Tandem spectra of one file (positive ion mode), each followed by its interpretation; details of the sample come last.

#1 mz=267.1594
93.0700:16[C7H9+] 95.0856:15[C7H11+] 97.0650:33[C6H9O+] 123.0805:15[C8H11O+] 139.0756:19[C8H11O2+] 151.0755:17[C9H11O2+] 151.1120:16[C10H15O+] 189.1277:23[C13H17O+ (C2H6O3 lost)] 193.1226:31[C12H17O2+ (C3H6O2 lost)] 207.1382:100[C13H19O2+ (C2H4O2 lost)] 217.1228:50[C14H17O2+ (CH6O2 lost)] 235.1331:99[C14H19O3+ (CH4O lost)] 249.1489:24[C15H21O3+ (H2O lost)] 267.1605:92[precursor]
ID: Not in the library, but it fragments like Methyl jasmonate (CCC=CCC1C(=O)CCC1CC(=O)OC) offset by +42.0106 = +C2H2O. So [M+H]+ of C15H22O4. The scaffold is a hypothesis. Elutes at 7.9 min.

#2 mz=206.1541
85.0650:6[C5H9O+] 102.0914:2 105.0701:100[C8H9+] 122.0966:78[C8H12N+ (C5H8O lost)] 206.1542:35[precursor]
ID: Ion C13H20NO+, likely [M+H]+ of C13H19NO; structure open. Likely class: Fatty Acyls. Elutes at 7.9 min.
Chance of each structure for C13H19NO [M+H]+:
- 19% N-(2-phenylethyl)pentanamide, CCCCC(=O)NCCc1ccccc1
- 19% 3-methyl-n-(2-phenylethyl)butanamide, CC(C)CC(=O)NCCc1ccccc1
- 3% 2-Methylbutyric acid 2-phenylethylamide, CCC(C)C(=O)NCCc1ccccc1
- 59% none of these

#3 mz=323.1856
133.1013:68[C10H13+] 145.1014:79[C11H13+] 157.1013:60[C12H13+] 159.1171:80[C12H15+] 185.1327:98[C14H17+] 227.1433:98[C16H19O+ (C2H8O4 lost)] 231.1021:78 245.1537:80[C16H21O2+ (C2H6O3 lost)] 255.1383:71[C17H19O2+ (CH8O3 lost)] 259.1696:63[C17H23O2+ (CH2O2 + H2O lost)] 273.1487:92[C17H21O3+ (CH6O2 lost)] 287.1647:83[C18H23O3+ (2 H2O lost)] 305.1752:100[C18H25O4+ (H2O lost)] 323.1851:73[precursor]
ID: Ion C18H27O5+, likely [M+H]+ of C18H26O5; structure open. Elutes at 8.1 min.

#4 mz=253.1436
85.0650:21[C5H9O+] 109.0649:18[C7H9O+] 113.0598:17[C6H9O2+] 127.0755:19[C7H11O2+] 133.1013:17[C10H13+] 141.0548:20[C7H9O3+] 151.0756:17[C9H11O2+] 179.0706:26[C10H11O3+ (C4H10O lost)] 197.0811:56[C10H13O4+ (C4H8 lost)] 207.1382:100[C13H19O2+ (CH2O2 lost)] 221.1176:42[C13H17O3+ (CH4O lost)] 235.1331:22[C14H19O3+ (H2O lost)] 235.1696:19 253.1440:77[precursor]
ID: Ion C14H21O4+, likely [M+H]+ of C14H20O4; structure open. Elutes at 8.0 min.

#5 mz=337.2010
97.0286:26[C5H5O2+] 109.1014:11[C8H13+] 121.1012:10[C9H13+] 133.1013:13[C10H13+] 151.0757:38[C9H11O2+] 151.1119:11[C10H15O+] 153.0912:12[C9H13O2+] 175.1118:12[C12H15O+] 189.1276:15[C13H17O+] 207.1381:16[C13H19O2+] 235.1332:90[C14H19O3+] 305.1748:12[C18H25O4+ (CH4O lost)] 319.1901:15[C19H27O4+ (H2O lost)] 337.2008:100[precursor]
ID: Ion formula C19H29O5+; adduct and structure open. Elutes at 8.0 min.

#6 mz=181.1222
81.0701:2[C6H9+] 93.0700:4[C7H9+ (C4H8O2 lost)] 95.0856:5[C7H11+ (C4H6O2 lost)] 107.0856:10[C8H11+ (C3H6O2 lost)] 121.0649:2[C8H9O+ (C3H8O lost)] 121.1013:8[C9H13+ (C2H4O2 lost)] 123.0806:2[C8H11O+ (C3H6O lost)] 125.0599:2[C7H9O2+ (C4H8 lost)] 135.1169:21[C10H15+ (CH2O2 lost)] 139.0755:4[C8H11O2+ (C3H6 lost)] 145.1013:6[C11H13+ (2 H2O lost)] 153.1276:1[C10H17O+ (CO lost)] 163.1119:18[C11H15O+ (H2O lost)] 181.1225:100[precursor]
ID: Neutral formula C11H16O2 ([M+H]+); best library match Dihydroactinidiolide, SMILES C12(C)CCCC(C)(C)C1=CC(=O)O2. (Organoheterocyclic compounds / Benzofurans). Elutes at 8.0 min.

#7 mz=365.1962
95.0857:43[C7H11+] 107.0857:58[C8H11+] 119.0858:52[C9H11+] 121.1013:50[C9H13+] 133.1014:47[C10H13+] 157.1015:44[C12H13+] 159.1168:44[C12H15+] 287.1647:52[C18H23O3+ (C2H6O3 lost)] 301.1806:68[C19H25O3+ (CH2O2 + H2O lost)] 329.1750:53[C20H25O4+ (2 H2O lost)] 330.1782:44 347.1862:100[C20H27O5+ (H2O lost)] 348.1890:45 365.1957:90[precursor]
ID: Ion formula C20H29O6+; adduct and structure open. Elutes at 8.1 min.

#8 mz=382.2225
231.1381:22[C15H19O2+] 269.1539:23[C18H21O2+] 273.1850:19[C18H25O2+] 283.1695:23[C19H23O2+ (CH9NO4 lost)] 287.1646:30[C18H23O3+ (C2H9NO3 lost)] 301.1804:51[C19H25O3+ (CH7NO3 lost)] 315.1592:20[C19H23O4+ (CH9NO2 lost)] 319.1541:24[C18H23O5+ (C2H9NO lost)] 319.1909:50[C19H27O4+ (CH5NO2 lost)] 329.1749:50[C20H25O4+ (2 H2O + NH3 lost)] 347.1482:29 347.1859:100[C20H27O5+ (H2O + NH3 lost)] 365.1584:35 365.1968:70[C20H29O6+ (NH3 lost)]
ID: Ion C20H32NO6+, likely [M+NH4]+ of C20H28O6; structure open. Elutes at 8.1 min.

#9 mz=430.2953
81.0701:18[C6H9+] 93.0700:21[C7H9+] 95.0493:27[C6H7O+] 95.0857:16[C7H11+] 96.0809:90[C6H10N+] 107.0857:18[C8H11+] 109.0650:26[C7H9O+] 109.1013:18[C8H13+] 112.0758:80[C6H10NO+] 119.0858:19[C9H11+] 121.0649:20[C8H9O+] 217.1227:25[C14H17O2+] 235.1326:22[C14H19O3+] 430.2961:100[precursor]
ID: Ion formula C26H40NO4+; adduct and structure open. Elutes at 8.0 min.

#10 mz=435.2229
107.0856:4 109.0649:3 115.0755:100[C6H11O2+] 119.0857:3 129.0184:61[C5H5O4+] 139.0028:8 145.1015:3 157.0136:18[C6H5O5+] 185.0812:25[C9H13O4+] 203.0916:4 211.0603:4 217.0348:5[C8H9O7+] 285.1325:5 417.1869:8
ID: Ion C20H35O10+, likely [M+H]+ of C20H34O10; structure open. Likely class: Carboxylic acids and derivatives. Elutes at 7.8 min.

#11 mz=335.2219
95.0857:36[C7H11+] 119.0857:29[C9H11+] 157.1015:27[C12H13+] 159.1171:27[C12H15+] 171.1170:31[C13H15+] 173.1327:34[C13H17+] 205.1227:33[C13H17O2+] 219.1384:37[C14H19O2+] 243.1383:35 299.2011:56[C20H27O2+ (2 H2O lost)] 305.2115:32[C19H29O3+ (CH2O lost)] 317.1753:39 317.2118:100[C20H29O3+ (H2O lost)] 335.2218:58[precursor]
ID: Ion formula C20H31O4+; adduct and structure open. Elutes at 8.1 min.
Chance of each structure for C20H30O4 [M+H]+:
- 6% 18-deoxy-portulide, CC1CCC23COC(=O)C2=CCCC3C1(C)CCC(=CCO)CO
- 4% 13S,3beta,19-dihydroxylabda-8(17),11E-dien-16,15-olide, C=C1CCC2C(C)(CO)C(O)CCC2(C)C1C=CC1CCOC1=O
- 90% none of these

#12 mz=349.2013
95.0858:37[C7H11+] 107.0858:48[C8H11+] 133.1016:38[C10H13+] 145.1012:34[C11H13+] 159.1175:35[C12H15+] 243.1391:36[C16H19O2+] 257.1539:35[C17H21O2+ (C3H8O3 lost)] 285.1493:39[C18H21O3+ (C2H8O2 lost)] 285.1852:40[C19H25O2+ (CH2O2 + H2O lost)] 303.1595:40[C18H23O4+ (C2H6O lost)] 313.1803:50[C20H25O3+ (2 H2O lost)] 331.1544:38 331.1909:86[C20H27O4+ (H2O lost)] 349.2007:100[precursor]
ID: Ion C20H29O5+, likely [M+H]+ of C20H28O5; structure open. Elutes at 7.9 min.

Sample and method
Source given for the study: environmental samples
Mass spectrometer: Q Exactive
Study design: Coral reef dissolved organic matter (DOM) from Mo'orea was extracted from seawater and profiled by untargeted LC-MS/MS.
Setting: coral reef, Mo'orea
Method: Q Exactive LC-MS/MS, PPL extract
Material: seawater DOM (PPL extract)
Data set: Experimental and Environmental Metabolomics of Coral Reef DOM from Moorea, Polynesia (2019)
